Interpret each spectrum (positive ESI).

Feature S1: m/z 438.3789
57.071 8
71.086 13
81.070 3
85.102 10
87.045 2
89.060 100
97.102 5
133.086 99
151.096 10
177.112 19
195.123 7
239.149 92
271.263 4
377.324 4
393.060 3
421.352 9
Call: Fragment formulas: 239.149 C10H23O6+, 85.102 C6H13+, 71.086 C5H11+. Likely formula C23H48O6 ([M+NH4]+, ion C23H52NO6+). (p = 0.97). Retention 55.5 min.
Chance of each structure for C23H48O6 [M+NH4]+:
- 2-[2-[2-[2-(2-tridecoxyethoxy)ethoxy]ethoxy]ethoxy]ethanol, CCCCCCCCCCCCCOCCOCCOCCOCCOCCO, p=0.30
- other, p=0.70

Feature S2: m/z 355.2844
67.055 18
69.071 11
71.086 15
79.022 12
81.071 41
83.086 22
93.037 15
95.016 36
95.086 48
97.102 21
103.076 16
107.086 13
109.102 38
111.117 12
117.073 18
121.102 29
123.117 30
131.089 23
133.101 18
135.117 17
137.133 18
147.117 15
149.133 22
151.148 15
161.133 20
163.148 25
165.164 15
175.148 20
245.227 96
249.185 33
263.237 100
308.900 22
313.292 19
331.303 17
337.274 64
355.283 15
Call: The precursor loses H2O (water) to 337.274. C21H38O4, [M+H]+: MG 18:2 or an isomer (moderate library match). Double-bond position and branching are not determined. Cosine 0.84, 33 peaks. Retention 54.4 min.

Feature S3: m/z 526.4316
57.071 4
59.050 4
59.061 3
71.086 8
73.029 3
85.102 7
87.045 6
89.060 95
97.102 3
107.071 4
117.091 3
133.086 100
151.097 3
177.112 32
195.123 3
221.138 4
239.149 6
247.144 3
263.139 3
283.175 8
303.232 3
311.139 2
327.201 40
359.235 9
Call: Main product ions: 327.201 C14H31O8+, 283.175 C12H27O7+, 85.102 C6H13+, 71.086 C5H11+. Likely formula C27H56O8 ([M+NH4]+, ion C27H60NO8+). (p = 0.97). Retention 55.0 min.
Chance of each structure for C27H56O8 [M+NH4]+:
- CCCCCCCCCCCCCOCCOCCOCCOCCOCCOCCOCCO, p=0.19
- CCCCCCCCCCCC(C)OCCOCCOCCOCCOCCOCCOCCO (in silico), p=0.10
- other, p=0.71

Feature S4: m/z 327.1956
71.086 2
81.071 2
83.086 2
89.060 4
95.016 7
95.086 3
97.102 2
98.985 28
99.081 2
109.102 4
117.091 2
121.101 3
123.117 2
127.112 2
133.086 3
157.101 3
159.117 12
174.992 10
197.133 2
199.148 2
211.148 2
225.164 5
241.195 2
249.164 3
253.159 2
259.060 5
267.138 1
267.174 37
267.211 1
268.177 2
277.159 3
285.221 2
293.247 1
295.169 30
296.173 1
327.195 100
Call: Main product ions: 295.169 C20H23O2+, 267.174 C19H23O+. The ion is C21H27O3+. (p = 0.97). Retention 54.6 min.

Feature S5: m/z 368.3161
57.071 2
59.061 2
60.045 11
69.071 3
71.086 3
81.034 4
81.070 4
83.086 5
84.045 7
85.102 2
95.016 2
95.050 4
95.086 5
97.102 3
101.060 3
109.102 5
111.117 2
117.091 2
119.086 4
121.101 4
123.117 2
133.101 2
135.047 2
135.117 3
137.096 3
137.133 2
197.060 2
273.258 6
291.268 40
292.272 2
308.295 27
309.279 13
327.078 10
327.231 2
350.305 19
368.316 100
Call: Fragments: 350.305 C22H40NO2+, 309.279 C20H37O2+, 308.295 C20H38NO+, 291.268 C20H35O+, 84.045 C4H6NO+, 60.045 C2H6NO+. The ion is C22H42NO3+. (p = 1.00). Retention 55.4 min.

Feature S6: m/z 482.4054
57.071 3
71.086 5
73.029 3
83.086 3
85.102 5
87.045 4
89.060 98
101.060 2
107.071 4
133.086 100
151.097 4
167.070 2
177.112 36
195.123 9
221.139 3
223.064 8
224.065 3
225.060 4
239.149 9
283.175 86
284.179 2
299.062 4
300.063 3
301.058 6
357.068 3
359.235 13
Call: Main product ions: 283.175 C12H27O7+, 195.123 C8H19O5+. Likely formula C25H52O7 ([M+NH4]+, ion C25H56NO7+). (p = 0.90). Retention 54.3 min.
Chance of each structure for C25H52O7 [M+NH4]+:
- CCCCCCCCCCCCCOCCOCCOCCOCCOCCOCCO, p=0.28
- CCCCCCCCCCCC(C)OCCOCCOCCOCCOCCOCCO (in silico), p=0.06
- other, p=0.66

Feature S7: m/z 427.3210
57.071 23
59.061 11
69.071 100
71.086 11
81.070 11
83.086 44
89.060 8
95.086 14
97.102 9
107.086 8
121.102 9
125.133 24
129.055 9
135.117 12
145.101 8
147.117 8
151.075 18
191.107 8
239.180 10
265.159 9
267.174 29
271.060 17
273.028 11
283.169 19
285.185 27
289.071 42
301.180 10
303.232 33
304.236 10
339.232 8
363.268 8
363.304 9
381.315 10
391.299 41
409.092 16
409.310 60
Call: Fragment formulas: 409.310 C28H41O2+, 69.071 C5H9+. The ion is C28H43O3+. (p = 0.99). Retention 55.5 min.

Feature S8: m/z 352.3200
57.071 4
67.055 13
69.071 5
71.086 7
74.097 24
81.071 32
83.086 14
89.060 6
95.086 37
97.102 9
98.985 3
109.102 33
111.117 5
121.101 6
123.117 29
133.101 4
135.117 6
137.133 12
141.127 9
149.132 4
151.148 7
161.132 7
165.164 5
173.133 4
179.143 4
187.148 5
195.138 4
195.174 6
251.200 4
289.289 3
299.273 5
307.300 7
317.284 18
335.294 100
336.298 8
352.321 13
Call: Peaks explained: 335.294 C22H39O2+, 317.284 C22H37O+, 123.117 C9H15+, 109.102 C8H13+, 95.086 C7H11+, 81.071 C6H9+. The ion is C22H42NO2+. Class: Fatty Acyls. (p = 1.00). Retention 54.6 min.

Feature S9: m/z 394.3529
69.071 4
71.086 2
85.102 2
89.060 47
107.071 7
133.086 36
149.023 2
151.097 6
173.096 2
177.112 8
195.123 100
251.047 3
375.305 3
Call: Fragments: 195.123 C8H19O5+, 151.097 C6H15O4+, 107.071 C4H11O3+. Likely formula C21H44O5 ([M+NH4]+, ion C21H48NO5+). (p = 0.97). Retention 54.8 min.
Chance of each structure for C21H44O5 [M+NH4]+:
- 2-[2-[2-(2-tridecoxyethoxy)ethoxy]ethoxy]ethanol, CCCCCCCCCCCCCOCCOCCOCCOCCO, p=0.13
- 2-[2-[2-(2-tridecan-7-yloxyethoxy)ethoxy]ethoxy]ethanol, CCCCCCC(CCCCCC)OCCOCCOCCOCCO, p=0.06
- CCCCCCCCCCCC(C)OCCOCCOCCOCCO (in silico), p=0.04
- other, p=0.77

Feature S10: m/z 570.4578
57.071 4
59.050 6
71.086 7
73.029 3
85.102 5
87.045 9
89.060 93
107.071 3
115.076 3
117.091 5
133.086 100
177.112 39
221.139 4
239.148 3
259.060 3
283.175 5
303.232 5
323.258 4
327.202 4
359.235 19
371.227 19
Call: Peaks explained: 371.227 C16H35O9+, 177.112 C8H17O4+, 133.086 C6H13O3+, 89.060 C4H9O2+, 87.045 C4H7O2+, 71.086 C5H11+. Likely formula C29H60O9 ([M+NH4]+, ion C29H64NO9+). (p = 0.93). Retention 54.7 min.
Chance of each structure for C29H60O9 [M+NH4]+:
- CCCCCCCCCCCC(C)OCCOCCOCCOCCOCCOCCOCCOCCO, p=0.26
- CCCCCCCCCCCCCOCCOCCOCCOCCOCCOCCOCCOCCO, p=0.14
- CCCCCCCCCCC(CC)OCCOCCOCCOCCOCCOCCOCCOCCO (in silico), p=0.04
- CCCCCCC(CCCCCC)OCCOCCOCCOCCOCCOCCOCCOCCO (in silico), p=0.03
- other, p=0.53

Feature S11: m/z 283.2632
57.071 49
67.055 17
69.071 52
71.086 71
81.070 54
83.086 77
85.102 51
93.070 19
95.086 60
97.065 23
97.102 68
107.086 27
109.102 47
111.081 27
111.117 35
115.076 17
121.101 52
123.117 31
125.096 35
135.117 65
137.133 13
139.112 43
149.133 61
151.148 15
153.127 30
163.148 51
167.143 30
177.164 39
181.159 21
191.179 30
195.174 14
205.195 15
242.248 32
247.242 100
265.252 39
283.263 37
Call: Main product ions: 247.242 C18H31+, 149.133 C11H17+, 135.117 C10H15+, 97.102 C7H13+, 83.086 C6H11+, 71.086 C5H11+. The ion is C18H35O2+. (p = 1.00). Retention 54.1 min.

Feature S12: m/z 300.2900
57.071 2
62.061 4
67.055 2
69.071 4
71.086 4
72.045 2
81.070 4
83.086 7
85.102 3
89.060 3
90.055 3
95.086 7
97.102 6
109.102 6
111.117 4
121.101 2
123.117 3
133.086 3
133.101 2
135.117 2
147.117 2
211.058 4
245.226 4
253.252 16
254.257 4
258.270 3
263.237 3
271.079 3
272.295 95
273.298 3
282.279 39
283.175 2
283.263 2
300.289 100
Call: Peaks explained: 282.279 C18H36NO+, 272.295 C17H38NO+, 253.252 C17H33O+. Likely formula C18H37NO2 ([M+H]+, ion C18H38NO2+). (p = 0.75). Retention 55.7 min.

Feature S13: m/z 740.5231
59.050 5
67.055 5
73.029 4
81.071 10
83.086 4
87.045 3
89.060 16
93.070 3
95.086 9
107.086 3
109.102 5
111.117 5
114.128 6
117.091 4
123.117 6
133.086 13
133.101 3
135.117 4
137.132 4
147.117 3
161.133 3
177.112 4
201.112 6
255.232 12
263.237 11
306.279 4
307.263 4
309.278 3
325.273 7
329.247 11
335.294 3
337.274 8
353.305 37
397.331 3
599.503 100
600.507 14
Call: Peaks explained: 599.503 C39H67O4+, 353.305 C22H41O3+. Fragments are those of a phosphatidylethanolamine. Mass fits PE 36:4, C41H74NO8P, as [M+H]+. Retention 55.6 min.

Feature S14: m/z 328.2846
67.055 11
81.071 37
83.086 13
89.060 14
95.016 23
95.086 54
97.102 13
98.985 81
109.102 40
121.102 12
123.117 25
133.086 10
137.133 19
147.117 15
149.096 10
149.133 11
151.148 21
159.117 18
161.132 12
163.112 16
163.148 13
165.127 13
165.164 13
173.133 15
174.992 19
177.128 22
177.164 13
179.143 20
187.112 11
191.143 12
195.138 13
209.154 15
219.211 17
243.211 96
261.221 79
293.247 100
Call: Likely formula C19H34O3 ([M+NH4]+, ion C19H38NO3+). (p = 0.94). Retention 54.4 min.

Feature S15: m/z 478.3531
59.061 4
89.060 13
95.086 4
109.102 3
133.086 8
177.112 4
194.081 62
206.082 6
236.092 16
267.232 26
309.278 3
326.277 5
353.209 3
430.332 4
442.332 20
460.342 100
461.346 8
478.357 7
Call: Assigned ions: 460.342 C28H46NO4+, 442.332 C28H44NO3+, 267.232 C17H31O2+, 236.092 C12H14NO4+, 206.082 C11H12NO3+, 194.081 C10H12NO3+. Likely formula C28H47NO5 ([M+H]+, ion C28H48NO5+). (p = 0.84). Retention 55.7 min.

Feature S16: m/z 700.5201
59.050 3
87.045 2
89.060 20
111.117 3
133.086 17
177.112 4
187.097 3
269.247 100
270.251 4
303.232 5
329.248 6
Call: Fragments: 269.247 C17H33O2+, 133.086 C6H13O3+, 89.060 C4H9O2+. Likely formula C35H70O12 ([M+NH4]+, ion C35H74NO12+). Class: Fatty Acyls. (p = 0.90). Retention 55.7 min.
Chance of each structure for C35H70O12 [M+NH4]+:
- CCCCCCCCCCCCCCC(=O)OCCOCCOCCOCCOCCOCCOCCOCCOCCOCCO (in silico), p=0.16
- CC(C)CCCCCCCCCCCC(=O)OCCOCCOCCOCCOCCOCCOCCOCCOCCOCCO (in silico), p=0.03
- other, p=0.81

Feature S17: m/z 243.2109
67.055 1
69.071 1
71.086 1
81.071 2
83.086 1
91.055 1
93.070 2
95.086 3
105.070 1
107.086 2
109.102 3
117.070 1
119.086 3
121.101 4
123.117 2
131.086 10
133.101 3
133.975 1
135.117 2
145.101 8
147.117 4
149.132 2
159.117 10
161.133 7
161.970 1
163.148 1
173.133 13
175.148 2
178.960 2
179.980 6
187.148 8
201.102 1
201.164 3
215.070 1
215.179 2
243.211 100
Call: Main product ions: 173.133 C13H17+, 159.117 C12H15+. The ion is C18H27+. (p = 1.00). Retention 54.3 min.
Chance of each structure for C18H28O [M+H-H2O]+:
- CCC=CCC=CCC=CC=CC(O)CC=CCC (in silico), p=0.04
- CCC=CCC=CC=CC(O)CC=CCC=CCC (in silico), p=0.03
- CCC=CCC=CCC=CCC=CC=CC(O)CC (in silico), p=0.03
- other, p=0.90

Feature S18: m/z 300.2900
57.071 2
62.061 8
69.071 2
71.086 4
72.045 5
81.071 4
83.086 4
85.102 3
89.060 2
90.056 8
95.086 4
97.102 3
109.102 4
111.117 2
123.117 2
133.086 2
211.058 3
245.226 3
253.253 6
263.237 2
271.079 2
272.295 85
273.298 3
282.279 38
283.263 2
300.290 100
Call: Likely formula C18H37NO2 ([M+H]+, ion C18H38NO2+). (p = 0.93). Retention 55.1 min.

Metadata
Species: Aspergillus nidulans
MS platform: Q Exactive
Preparation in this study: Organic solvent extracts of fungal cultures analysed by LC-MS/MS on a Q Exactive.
Strain: FGSC A4
Extract: organic solvent extract
Genotype: rpdA knockdown
Title: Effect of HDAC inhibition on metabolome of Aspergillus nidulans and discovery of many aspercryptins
Tags: HDAC inhibition, natural products, Secondary Metabolites, aspercryptin, fellutamide
Accession: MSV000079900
